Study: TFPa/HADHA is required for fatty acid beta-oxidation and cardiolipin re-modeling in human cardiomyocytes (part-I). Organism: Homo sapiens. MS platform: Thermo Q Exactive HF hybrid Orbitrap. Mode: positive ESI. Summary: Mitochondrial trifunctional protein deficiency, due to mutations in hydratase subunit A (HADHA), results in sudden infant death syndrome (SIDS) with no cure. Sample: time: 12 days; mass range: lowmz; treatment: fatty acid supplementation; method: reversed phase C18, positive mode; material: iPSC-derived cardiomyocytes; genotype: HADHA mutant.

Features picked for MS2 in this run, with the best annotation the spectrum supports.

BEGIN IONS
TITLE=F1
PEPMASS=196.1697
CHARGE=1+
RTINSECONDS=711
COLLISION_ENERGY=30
81.070 1 C6H9+ (C6H13NO lost)
84.045 1 C4H6NO+ (C8H16 lost)
95.086 1 C7H11+ (C5H11NO lost)
196.170 100 precursor
END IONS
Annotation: The ion is C12H22NO+. Estimated probability 1.00.

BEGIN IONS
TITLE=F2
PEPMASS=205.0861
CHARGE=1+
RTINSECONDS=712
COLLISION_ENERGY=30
149.023 100 C8H5O3+ (C4H8 lost)
END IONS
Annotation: The ion is C12H13O3+. Estimated probability 0.96.

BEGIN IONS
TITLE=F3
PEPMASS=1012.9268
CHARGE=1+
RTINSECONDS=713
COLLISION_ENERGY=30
71.086 30 C5H11+
79.054 31 C6H7+
81.070 69 C6H9+
83.086 47 C6H11+
85.101 24 C6H13+
93.070 48 C7H9+
95.085 79 C7H11+
97.101 27 C7H13+
105.070 16 C8H9+
107.086 26 C8H11+
109.101 42 C8H13+
111.117 9 C8H15+
119.086 8 C9H11+
121.101 41 C9H13+
123.117 23 C9H15+
133.101 7 C10H13+
135.117 33 C10H15+
137.132 7 C10H17+
149.132 8 C11H17+
163.148 9 C12H19+
289.253 9 C20H33O+
299.272 18
317.283 24 C22H37O+
601.518 24 C39H69O4+
627.533 46 C41H71O4+
629.551 51 C41H73O4+
655.562 28
657.577 22
661.612 100 C43H81O4+
663.628 8 C43H83O4+
687.624 17
689.640 73
711.634 33
713.646 70 C47H85O4+
715.657 9
739.657 42
END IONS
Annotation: [M+NH4]+ of TG 62:4, C65H118O6 (rule-based lipid annotation). Sum composition; the individual chains are not resolved.

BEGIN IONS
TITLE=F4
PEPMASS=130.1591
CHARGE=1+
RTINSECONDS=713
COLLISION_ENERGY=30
74.096 9 C4H12N+ (C4H8 lost)
88.112 48 C5H14N+ (C3H6 lost)
130.159 100 precursor
END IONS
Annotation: The ion is C8H20N+. Estimated probability 1.00.

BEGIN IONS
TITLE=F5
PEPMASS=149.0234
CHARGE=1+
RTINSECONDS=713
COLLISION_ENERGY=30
93.034 2 C6H5O+ (C2O2 lost)
111.044 2
121.029 23 C7H5O2+ (CO lost)
121.039 4
149.023 100 precursor
END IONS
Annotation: The ion is C8H5O3+. Estimated probability 1.00.

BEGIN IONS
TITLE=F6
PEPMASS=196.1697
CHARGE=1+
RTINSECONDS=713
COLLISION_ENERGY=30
81.070 1 C6H9+ (C6H13NO lost)
84.045 1 C4H6NO+ (C8H16 lost)
95.085 1 C7H11+ (C5H11NO lost)
196.170 100 precursor
END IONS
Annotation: The ion is C12H22NO+. Estimated probability 1.00.

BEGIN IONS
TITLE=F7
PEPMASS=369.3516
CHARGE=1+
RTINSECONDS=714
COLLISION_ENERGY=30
71.086 6 C5H11+
81.070 20 C6H9+
83.086 9 C6H11+
93.070 6 C7H9+
95.086 22 C7H11+
97.101 7 C7H13+
105.070 7 C8H9+
107.086 8 C8H11+
109.101 23 C8H13+
111.117 6 C8H15+
119.086 6 C9H11+
121.101 9 C9H13+
123.117 10 C9H15+
133.101 8 C10H13+
135.117 20 C10H15+
147.117 33 C11H15+
149.132 15 C11H17+
151.148 4 C11H19+
161.133 36 C12H17+
163.148 5 C12H19+
175.148 14 C13H19+ (C14H26 lost)
189.164 8 C14H21+ (C13H24 lost)
201.164 6 C15H21+ (C12H24 lost)
203.180 8 C15H23+ (C12H22 lost)
205.194 3 C15H25+ (C12H20 lost)
215.179 9 C16H23+ (C11H22 lost)
217.195 4 C16H25+ (C11H20 lost)
229.195 4 C17H25+ (C10H20 lost)
233.226 4 C17H29+ (C10H16 lost)
243.210 7 C18H27+ (C9H18 lost)
247.242 4 C18H31+ (C9H14 lost)
257.226 5 C19H29+ (C8H16 lost)
259.242 5 C19H31+ (C8H14 lost)
273.255 5
287.273 5 C21H35+ (C6H10 lost)
369.351 100 precursor
END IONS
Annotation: The ion is C27H45+. Estimated probability 1.00.

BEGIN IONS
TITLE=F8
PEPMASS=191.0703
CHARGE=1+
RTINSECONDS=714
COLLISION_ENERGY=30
149.023 100 C8H5O3+ (C3H6 lost)
END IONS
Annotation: The ion is C11H11O3+. Estimated probability 0.99.
Chance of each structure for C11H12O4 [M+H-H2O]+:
- 2-propoxycarbonylbenzoic acid, CCCOC(=O)c1ccccc1C(=O)O, p=0.40
- other, p=0.60

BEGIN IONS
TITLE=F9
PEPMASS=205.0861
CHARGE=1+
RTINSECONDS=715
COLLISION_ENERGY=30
149.023 100 C8H5O3+ (C4H8 lost)
END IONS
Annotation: The ion is C12H13O3+. Estimated probability 0.97.

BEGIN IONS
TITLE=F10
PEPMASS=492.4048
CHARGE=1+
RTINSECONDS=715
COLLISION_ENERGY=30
85.101 8 C6H13+
102.128 100 C6H16N+
END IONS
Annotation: Ion formula probably C30H54NO4+. Estimated probability 0.69.

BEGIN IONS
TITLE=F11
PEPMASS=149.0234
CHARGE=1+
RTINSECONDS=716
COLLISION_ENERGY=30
93.034 2 C6H5O+ (C2O2 lost)
111.044 2
121.029 22 C7H5O2+ (CO lost)
121.039 4
149.023 100 precursor
END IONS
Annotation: The ion is C8H5O3+. Estimated probability 1.00.

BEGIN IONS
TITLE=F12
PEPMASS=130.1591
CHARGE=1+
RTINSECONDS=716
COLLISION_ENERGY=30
74.097 9 C4H12N+ (C4H8 lost)
88.112 48 C5H14N+ (C3H6 lost)
130.159 100 precursor
END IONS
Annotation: The ion is C8H20N+. Class: Organonitrogen compounds. Estimated probability 1.00.

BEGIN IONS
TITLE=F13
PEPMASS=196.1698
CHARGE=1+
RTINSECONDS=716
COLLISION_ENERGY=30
81.070 1 C6H9+ (C6H13NO lost)
84.044 1 C4H6NO+ (C8H16 lost)
95.085 1 C7H11+ (C5H11NO lost)
196.170 100 precursor
END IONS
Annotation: The ion is C12H22NO+. Estimated probability 1.00.

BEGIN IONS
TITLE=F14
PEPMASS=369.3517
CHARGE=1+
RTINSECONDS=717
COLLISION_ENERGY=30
71.086 5 C5H11+
81.070 24 C6H9+
83.086 12 C6H11+
93.070 7 C7H9+
95.086 26 C7H11+
97.101 10 C7H13+
105.070 7 C8H9+
107.086 10 C8H11+
109.101 27 C8H13+
111.117 5 C8H15+
119.086 8 C9H11+
121.101 11 C9H13+
123.117 13 C9H15+
133.101 8 C10H13+
135.117 29 C10H15+
147.117 41 C11H15+
149.132 16 C11H17+
151.148 4 C11H19+
161.132 39 C12H17+
163.148 7 C12H19+
175.148 16 C13H19+ (C14H26 lost)
189.164 9 C14H21+ (C13H24 lost)
193.195 4 C14H25+ (C13H20 lost)
201.163 7 C15H21+ (C12H24 lost)
203.179 11 C15H23+ (C12H22 lost)
215.180 10 C16H23+ (C11H22 lost)
219.210 5 C16H27+ (C11H18 lost)
229.195 6 C17H25+ (C10H20 lost)
233.227 5 C17H29+ (C10H16 lost)
243.211 9 C18H27+ (C9H18 lost)
247.241 5 C18H31+ (C9H14 lost)
257.226 6 C19H29+ (C8H16 lost)
259.243 8
287.274 6 C21H35+ (C6H10 lost)
327.078 4
369.351 100 precursor
END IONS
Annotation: The ion is C27H45+. Class: Steroids and steroid derivatives. Estimated probability 1.00.

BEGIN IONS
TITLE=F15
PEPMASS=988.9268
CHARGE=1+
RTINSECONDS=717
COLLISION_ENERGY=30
71.086 21 C5H11+
79.054 5 C6H7+
81.070 43 C6H9+
83.086 41 C6H11+
85.101 16 C6H13+
93.070 9 C7H9+
95.086 51 C7H11+
97.101 32 C7H13+
107.085 4
109.101 29 C8H13+
111.117 13 C8H15+
121.101 15 C9H13+
123.117 12 C9H15+
125.132 4
135.117 10 C10H15+
137.132 6 C10H17+
149.133 6 C11H17+
239.238 5
265.252 7 C18H33O+
377.378 6 C26H49O+
577.519 71 C37H69O4+
579.532 5
605.550 59 C39H73O4+
633.583 7 C41H77O4+
661.611 17
687.629 45 C45H83O4+
689.644 100 C45H85O4+
715.660 60 C47H87O4+
END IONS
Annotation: [M+NH4]+ of TG 60:2, C63H118O6 (rule-based lipid annotation). Only the total of carbons and double bonds is known.

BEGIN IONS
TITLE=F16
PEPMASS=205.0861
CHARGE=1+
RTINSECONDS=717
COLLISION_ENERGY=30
149.023 100 C8H5O3+ (C4H8 lost)
END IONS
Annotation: The ion is C12H13O3+. Estimated probability 0.99.

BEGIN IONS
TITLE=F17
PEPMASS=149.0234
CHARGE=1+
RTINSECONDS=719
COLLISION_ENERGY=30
93.034 2 C6H5O+ (C2O2 lost)
111.044 2
121.028 21 C7H5O2+ (CO lost)
121.039 5
149.023 100 precursor
END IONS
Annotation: The ion is C8H5O3+. Estimated probability 1.00.

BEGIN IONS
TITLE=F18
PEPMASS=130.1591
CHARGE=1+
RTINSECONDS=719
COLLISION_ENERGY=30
74.096 8 C4H12N+ (C4H8 lost)
88.112 48 C5H14N+ (C3H6 lost)
130.159 100 precursor
END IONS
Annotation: The ion is C8H20N+. Estimated probability 1.00.
